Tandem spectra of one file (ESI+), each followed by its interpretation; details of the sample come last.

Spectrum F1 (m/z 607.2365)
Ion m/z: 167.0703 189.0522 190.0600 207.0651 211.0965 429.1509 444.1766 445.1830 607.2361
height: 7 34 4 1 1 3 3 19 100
ann: [C9H11O3+] [C9H10NaO3+] [C9H11NaO3+•] - - - - [C22H30NaO8+ (C6H10O5 lost)] [C28H40NaO13+ precursor]
-> C28H40NaO13+; most likely C28H40O13 as [M+Na]+. No structure assigned. Confidence 0.95. CE 27.5.
Candidates for C28H40O13 [M+Na]+, with the chance of each: COc1cc(CC(CO)C(CO)Cc2cc(OC)c(OC3OC(CO)C(O)C(O)C3O)c(OC)c2)cc(OC)c1O (45%); COCC(Cc1cc(OC)c(O)c(OC)c1)C(COC1OC(CO)C(O)C(O)C1O)Cc1cc(O)c(O)c(OC)c1 (4%); COc1cc(CC(CO)C(COC2OC(CO)C(O)C(O)C2O)Cc2cc(OC)c(O)c(OC)c2)cc(OC)c1O (3%); not listed (48%)

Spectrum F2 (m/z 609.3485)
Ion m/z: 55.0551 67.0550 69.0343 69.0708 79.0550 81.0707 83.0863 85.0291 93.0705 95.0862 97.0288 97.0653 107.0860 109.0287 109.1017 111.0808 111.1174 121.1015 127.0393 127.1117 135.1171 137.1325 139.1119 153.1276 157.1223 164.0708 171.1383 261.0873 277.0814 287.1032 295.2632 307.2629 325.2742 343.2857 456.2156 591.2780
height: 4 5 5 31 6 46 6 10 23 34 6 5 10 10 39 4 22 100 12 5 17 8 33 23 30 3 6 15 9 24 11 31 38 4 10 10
ann: [C4H7+] [C5H7+] [C4H5O+] [C5H9+] [C6H7+] [C6H9+] [C6H11+] [C4H5O2+] [C7H9+] [C7H11+] [C5H5O2+] [C6H9O+] [C8H11+] [C6H5O2+] [C8H13+] [C7H11O+] [C8H15+] [C9H13+] [C6H7O3+] [C8H15O+] [C10H15+] [C10H17+] [C9H15O+] [C10H17O+] [C9H17O2+] - [C10H19O2+] - - - [C19H35O2+] [C20H35O2+] [C20H37O3+] [C20H39O4+] - -
-> C29H53O13+; most likely C29H52O13 as [M+H]+. No structure assigned. Confidence 0.91. CE 27.5.

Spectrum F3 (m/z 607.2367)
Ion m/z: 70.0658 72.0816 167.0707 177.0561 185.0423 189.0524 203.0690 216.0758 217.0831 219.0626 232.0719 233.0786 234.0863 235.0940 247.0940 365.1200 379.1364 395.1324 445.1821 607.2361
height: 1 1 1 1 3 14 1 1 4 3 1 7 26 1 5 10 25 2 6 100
ann: - - [C9H11O3+] - [C6H10NaO5+] [C9H10NaO3+] - - [C11H14NaO3+] [C10H12NaO4+] - [C11H14NaO4+] [C11H15NaO4+•] - [C12H16NaO4+] - [C17H24NaO8+] [C17H24NaO9+] - [C28H40NaO13+ precursor]
-> C28H40NaO13+; most likely C28H40O13 as [M+Na]+. No structure assigned. Confidence 0.95. CE 27.5.
Candidates for C28H40O13 [M+Na]+, with the chance of each: COc1cc(CCCO)cc(OC)c1OC(CO)Cc1cc(OC)c(OC2OC(CO)C(O)C(O)C2O)c(OC)c1 (52%); not listed (48%)

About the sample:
Source given for the study: Selaginella moellendorffii
MS platform: Q Exactive
Dataset: Reference metabolome of Selaginella moellendorffii, several tissues, redundant spectra removed
